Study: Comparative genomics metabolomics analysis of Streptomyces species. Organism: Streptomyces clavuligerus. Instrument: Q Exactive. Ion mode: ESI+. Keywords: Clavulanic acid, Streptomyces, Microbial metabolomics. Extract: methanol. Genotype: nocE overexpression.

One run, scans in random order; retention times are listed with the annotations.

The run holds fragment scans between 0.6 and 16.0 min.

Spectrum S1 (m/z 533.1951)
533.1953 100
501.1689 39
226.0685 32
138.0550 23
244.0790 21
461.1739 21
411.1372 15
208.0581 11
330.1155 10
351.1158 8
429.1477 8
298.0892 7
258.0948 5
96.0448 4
Likely formula C20H34N2O13 ([M+Na]+, ion C20H34N2NaO13+). (p = 0.99). Retention time: 3.8 min.
Chance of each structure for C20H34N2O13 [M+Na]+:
- COC1OC(CO)C(OC2OC(CO)C(O)C(O)C2NC(C)=O)C(OC(C)C(=O)O)C1NC(C)=O (in silico) (0.18)
- none of these (0.82)
Assigned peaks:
- 533.1953: C20H34N2NaO13+ (precursor)
- 501.1689: C19H30N2NaO12+ (CH4O lost)
- 461.1739: C17H30N2NaO11+ (C3H4O2 lost)
- 429.1477: C16H26N2NaO10+
- 411.1372: C16H24N2NaO9+
- 351.1158: C14H20N2NaO7+
- 330.1155: C12H21NNaO8+
- 298.0892: C11H17NNaO7+
- 258.0948: C9H17NNaO6+
- 244.0790: C8H15NNaO6+
- 226.0685: C8H13NNaO5+
- 208.0581: C8H11NNaO4+
- 138.0550: C7H8NO2+
- 96.0448: C5H6NO+

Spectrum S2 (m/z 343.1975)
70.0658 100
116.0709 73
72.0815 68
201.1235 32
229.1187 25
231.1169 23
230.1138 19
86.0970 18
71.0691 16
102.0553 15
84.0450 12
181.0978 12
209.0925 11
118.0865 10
Likely formula C15H26N4O5 ([M+H]+, ion C15H27N4O5+). (p = 0.97). Retention time: 4.3 min.
Assigned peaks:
- 230.1138: C9H16N3O4+
- 229.1187: C10H17N2O4+
- 209.0925: C10H13N2O3+
- 201.1235: C9H17N2O3+
- 181.0978: C9H13N2O2+
- 118.0865: C5H12NO2+
- 116.0709: C5H10NO2+
- 102.0553: C4H8NO2+
- 86.0970: C5H12N+
- 84.0450: C4H6NO+
- 72.0815: C4H10N+
- 70.0658: C4H8N+

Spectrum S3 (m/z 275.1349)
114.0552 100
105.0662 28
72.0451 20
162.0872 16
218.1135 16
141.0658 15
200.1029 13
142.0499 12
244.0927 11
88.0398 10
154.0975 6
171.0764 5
Likely formula C10H18N4O5 ([M+H]+, ion C10H19N4O5+). (p = 0.99). Retention time: 3.9 min.
Assigned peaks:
- 244.0927: C9H14N3O5+ (CH5N lost)
- 218.1135: C8H16N3O4+ (C2H3NO lost)
- 200.1029: C8H14N3O3+ (C2H5NO2 lost)
- 171.0764: C7H11N2O3+
- 162.0872: C5H12N3O3+
- 154.0975: C7H12N3O+
- 142.0499: C6H8NO3+
- 141.0658: C6H9N2O2+
- 114.0552: C5H8NO2+
- 105.0662: C3H9N2O2+
- 88.0398: C3H6NO2+
- 72.0451: C3H6NO+

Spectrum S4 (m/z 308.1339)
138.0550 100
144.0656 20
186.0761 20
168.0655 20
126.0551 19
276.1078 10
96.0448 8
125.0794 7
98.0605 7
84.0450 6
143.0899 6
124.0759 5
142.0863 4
Likely formula C12H21NO8 ([M+H]+, ion C12H22NO8+). Class: Organooxygen compounds. (p = 0.99). Retention time: 3.9 min.
Chance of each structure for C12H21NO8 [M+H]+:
- COC1OC(CO)C(O)C(OC(C)C(=O)O)C1NC(C)=O (0.47)
- none of these (0.53)
Assigned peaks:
- 276.1078: C11H18NO7+ (CH4O lost)
- 186.0761: C8H12NO4+
- 168.0655: C8H10NO3+
- 144.0656: C6H10NO3+
- 142.0863: C7H12NO2+
- 138.0550: C7H8NO2+
- 126.0551: C6H8NO2+
- 124.0759: C7H10NO+
- 98.0605: C5H8NO+
- 96.0448: C5H6NO+
- 84.0450: C4H6NO+

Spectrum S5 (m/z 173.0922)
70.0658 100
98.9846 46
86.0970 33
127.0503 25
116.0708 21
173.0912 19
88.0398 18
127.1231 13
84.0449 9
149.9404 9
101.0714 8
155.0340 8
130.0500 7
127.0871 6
Ion formula C7H13N2O3+; adduct and structure open. Possibly formed in the source. (p = 1.00). Retention time: 4.2 min.
Assigned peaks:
- 173.0912: C7H13N2O3+ (precursor)
- 130.0500: C5H8NO3+ (C2H5N lost)
- 127.0871: C6H11N2O+ (CH2O2 lost)
- 127.0503: C5H7N2O2+ (C2H6O lost)
- 116.0708: C5H10NO2+ (C2H3NO lost)
- 101.0714: C4H9N2O+ (C3H4O2 lost)
- 88.0398: C3H6NO2+ (C4H7NO lost)
- 86.0970: C5H12N+ (C2HNO3 lost)
- 84.0449: C4H6NO+ (C3H7NO2 lost)
- 70.0658: C4H8N+

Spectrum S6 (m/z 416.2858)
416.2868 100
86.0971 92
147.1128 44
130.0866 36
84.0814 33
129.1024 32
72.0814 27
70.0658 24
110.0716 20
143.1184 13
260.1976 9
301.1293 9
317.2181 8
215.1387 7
Likely formula C19H37N5O5 ([M+H]+, ion C19H38N5O5+). (p = 0.98). Retention time: 4.3 min.
Assigned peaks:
- 416.2868: C19H38N5O5+ (precursor)
- 317.2181: C14H29N4O4+ (C5H9NO lost)
- 260.1976: C12H26N3O3+
- 215.1387: C10H19N2O3+
- 147.1128: C6H15N2O2+
- 143.1184: C7H15N2O+
- 130.0866: C6H12NO2+
- 129.1024: C6H13N2O+
- 110.0716: C5H8N3+
- 86.0971: C5H12N+
- 84.0814: C5H10N+
- 72.0814: C4H10N+
- 70.0658: C4H8N+

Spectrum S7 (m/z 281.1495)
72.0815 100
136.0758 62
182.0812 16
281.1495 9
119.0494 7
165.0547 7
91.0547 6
Val-Tyr, C14H20N2O4, [M+H]+, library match (level 2). SMILES c1(O)ccc(CC(NC(=O)C(N)C(C)C)C(=O)O)cc1. Retention time: 4.5 min.
Assigned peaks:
- 281.1495: C14H21N2O4+ (precursor)
- 182.0812: C9H12NO3+ (C5H9NO lost)
- 165.0547: C9H9O3+
- 136.0758: C8H10NO+ tyrosine immonium
- 119.0494: C8H7O+
- 91.0547: C7H7+ benzyl/tropylium
- 72.0815: C4H10N+ valine immonium

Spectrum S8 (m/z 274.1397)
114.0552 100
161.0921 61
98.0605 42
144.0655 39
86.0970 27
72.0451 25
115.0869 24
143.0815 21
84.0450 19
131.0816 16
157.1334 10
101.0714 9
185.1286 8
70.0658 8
Likely formula C11H19N3O5 ([M+H]+, ion C11H20N3O5+). (p = 0.99). Retention time: 4.3 min.
Chance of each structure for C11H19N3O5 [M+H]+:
- CNC(=O)CCC(NC(=O)CCNC(C)=O)C(=O)O (in silico) (0.13)
- CC(=O)NC(C)C(=O)NC(C)C(=O)NC(C)C(=O)O (0.12)
- none of these (0.75)
Assigned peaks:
- 185.1286: C9H17N2O2+ (C2H3NO3 lost)
- 161.0921: C6H13N2O3+
- 157.1334: C8H17N2O+
- 144.0655: C6H10NO3+
- 143.0815: C6H11N2O2+
- 131.0816: C5H11N2O2+
- 115.0869: C5H11N2O+
- 114.0552: C5H8NO2+
- 101.0714: C4H9N2O+
- 98.0605: C5H8NO+
- 86.0970: C5H12N+
- 84.0450: C4H6NO+
- 72.0451: C3H6NO+
- 70.0658: C4H8N+

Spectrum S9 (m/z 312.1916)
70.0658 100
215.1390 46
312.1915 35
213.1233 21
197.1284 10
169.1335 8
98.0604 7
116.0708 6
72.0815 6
Likely formula C15H25N3O4 ([M+H]+, ion C15H26N3O4+). (p = 1.00). Retention time: 4.6 min.
Chance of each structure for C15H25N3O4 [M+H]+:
- Pro-Pro-Val, CC(C)C(NC(=O)C1CCCN1C(=O)C1CCCN1)C(=O)O (0.39)
- Val-pro-pro, CC(C)C(N)C(=O)N1CCCC1C(=O)N1CCCC1C(=O)O (0.11)
- Pro-Val-Pro, CC(C)C(NC(=O)C1CCCN1)C(=O)N1CCCC1C(=O)O (0.07)
- none of these (0.43)
Assigned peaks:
- 312.1915: C15H26N3O4+ (precursor)
- 215.1390: C10H19N2O3+ (C5H7NO lost)
- 213.1233: C10H17N2O3+ (C5H9NO lost)
- 197.1284: C10H17N2O2+
- 169.1335: C9H17N2O+
- 116.0708: C5H10NO2+
- 98.0604: C5H8NO+
- 72.0815: C4H10N+
- 70.0658: C4H8N+

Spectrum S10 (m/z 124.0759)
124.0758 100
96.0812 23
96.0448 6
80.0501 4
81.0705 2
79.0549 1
Ion formula C7H10NO+; adduct and structure open. (p = 1.00). Retention time: 4.2 min.
Assigned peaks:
- 124.0758: C7H10NO+ (precursor)
- 96.0812: C6H10N+ (CO lost)
- 96.0448: C5H6NO+ (C2H4 lost)
- 81.0705: C6H9+ (HNCO lost)
- 80.0501: C5H6N+ (C2H4O lost)
- 79.0549: C6H7+ (CH3NO lost)

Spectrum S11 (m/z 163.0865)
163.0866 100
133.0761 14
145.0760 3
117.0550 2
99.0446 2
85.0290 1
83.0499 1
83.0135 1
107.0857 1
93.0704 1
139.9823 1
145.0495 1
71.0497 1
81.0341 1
Likely formula C9H10N2O ([M+H]+, ion C9H11N2O+). (p = 0.95). Retention time: 4.2 min.
Chance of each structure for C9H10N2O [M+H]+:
- (2-Methyl-2H-indazol-3-yl)methanol, Cn1nc2ccccc2c1CO (0.08)
- (1-methylindazol-6-yl)methanol, Cn1ncc2ccc(CO)cc21 (0.06)
- none of these (0.86)
Assigned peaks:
- 163.0866: C9H11N2O+ (precursor)
- 145.0760: C9H9N2+ (H2O lost)
- 133.0761: C8H9N2+ (CH2O lost)
- 107.0857: C8H11+ (CN2O lost)
- 93.0704: C7H9+ (C2H2N2O lost)
- 83.0499: C5H7O+ (C4H4N2 lost)
- 81.0341: C5H5O+ (C4H6N2 lost)
- 71.0497: C4H7O+ (C5H4N2 lost)

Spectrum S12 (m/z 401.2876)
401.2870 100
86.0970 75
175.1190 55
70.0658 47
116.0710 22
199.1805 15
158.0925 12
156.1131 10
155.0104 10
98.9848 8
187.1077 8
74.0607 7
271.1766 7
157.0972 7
[M+H]+ of C18H36N6O4: isoleucylleucylarginine, CCC(C)C(N)C(=O)NC(CC(C)C)C(=O)NC(CCCN=C(N)N)C(=O)O, or an isomer much like it. (p = 0.95). Retention time: 3.9 min.
Chance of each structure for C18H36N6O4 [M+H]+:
- leucylleucylarginine, CC(C)CC(N)C(=O)NC(CC(C)C)C(=O)NC(CCCN=C(N)N)C(=O)O (0.30)
- isoleucylleucylarginine, CCC(C)C(N)C(=O)NC(CC(C)C)C(=O)NC(CCCN=C(N)N)C(=O)O (0.04)
- leucylisoleucylarginine, CCC(C)C(NC(=O)C(N)CC(C)C)C(=O)NC(CCCN=C(N)N)C(=O)O (0.03)
- none of these (0.63)
Assigned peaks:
- 401.2870: C18H37N6O4+ (precursor)
- 271.1766: C12H23N4O3+
- 199.1805: C11H23N2O+
- 187.1077: C8H15N2O3+
- 175.1190: C6H15N4O2+
- 158.0925: C6H12N3O2+
- 157.0972: C7H13N2O2+
- 156.1131: C7H14N3O+
- 116.0710: C5H10NO2+
- 86.0970: C5H12N+
- 74.0607: C3H8NO+
- 70.0658: C4H8N+

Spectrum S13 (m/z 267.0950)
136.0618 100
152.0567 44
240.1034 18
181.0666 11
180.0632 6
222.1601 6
Likely formula C10H16N2O5 ([M+Na]+, ion C10H16N2NaO5+). This ion alone may not settle the call. (p = 0.91). Retention time: 4.6 min.
Assigned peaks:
- 180.0632: C7H11NNaO3+ (C3H5NO2 lost)

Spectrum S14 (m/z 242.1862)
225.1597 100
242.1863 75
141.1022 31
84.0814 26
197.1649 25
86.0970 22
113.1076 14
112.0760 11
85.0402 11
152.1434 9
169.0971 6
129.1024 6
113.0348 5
Likely formula C12H23N3O2 ([M+H]+, ion C12H24N3O2+). (p = 0.74). Retention time: 4.4 min.
Chance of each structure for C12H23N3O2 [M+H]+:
- 3-(4-aminobutyl)-6-(2-methylpropyl)piperazine-2,5-dione, CC(C)CC1NC(=O)C(CCCCN)NC1=O (0.40)
- 3-(4-aminobutyl)-6-[(2S)-butan-2-yl]piperazine-2,5-dione, CCC(C)C1NC(=O)C(CCCCN)NC1=O (in silico) (0.10)
- none of these (0.50)
Assigned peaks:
- 242.1863: C12H24N3O2+ (precursor)
- 225.1597: C12H21N2O2+ (NH3 lost)
- 197.1649: C11H21N2O+ (CH3NO lost)
- 169.0971: C8H13N2O2+ (C4H11N lost)
- 152.1434: C10H18N+ (C2H6N2O2 lost)
- 141.1022: C7H13N2O+
- 129.1024: C6H13N2O+
- 113.1076: C6H13N2+
- 113.0348: C4H5N2O2+
- 112.0760: C6H10NO+
- 86.0970: C5H12N+
- 85.0402: C3H5N2O+
- 84.0814: C5H10N+

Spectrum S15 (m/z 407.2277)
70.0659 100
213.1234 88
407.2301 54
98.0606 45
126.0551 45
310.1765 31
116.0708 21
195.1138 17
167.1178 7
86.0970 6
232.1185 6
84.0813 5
Likely formula C20H30N4O5 ([M+H]+, ion C20H31N4O5+). (p = 1.00). Retention time: 4.3 min.
Chance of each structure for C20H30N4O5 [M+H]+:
- O=C(O)C1CCCN1C(=O)C1CCCN1C(=O)C1CCCN1C(=O)C1CCCN1 (in silico) (0.22)
- O=C(OC(=O)C1CCCN1C(=O)C1CCCN1)C1CCCN1C(=O)C1CCCN1 (0.03)
- none of these (0.75)
Assigned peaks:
- 407.2301: C20H31N4O5+ (precursor)
- 310.1765: C15H24N3O4+ (C5H7NO lost)
- 232.1185: C10H18NO5+
- 213.1234: C10H17N2O3+
- 195.1138: C10H15N2O2+
- 167.1178: C9H15N2O+
- 126.0551: C6H8NO2+
- 116.0708: C5H10NO2+
- 98.0606: C5H8NO+
- 86.0970: C5H12N+
- 84.0813: C5H10N+
- 70.0659: C4H8N+
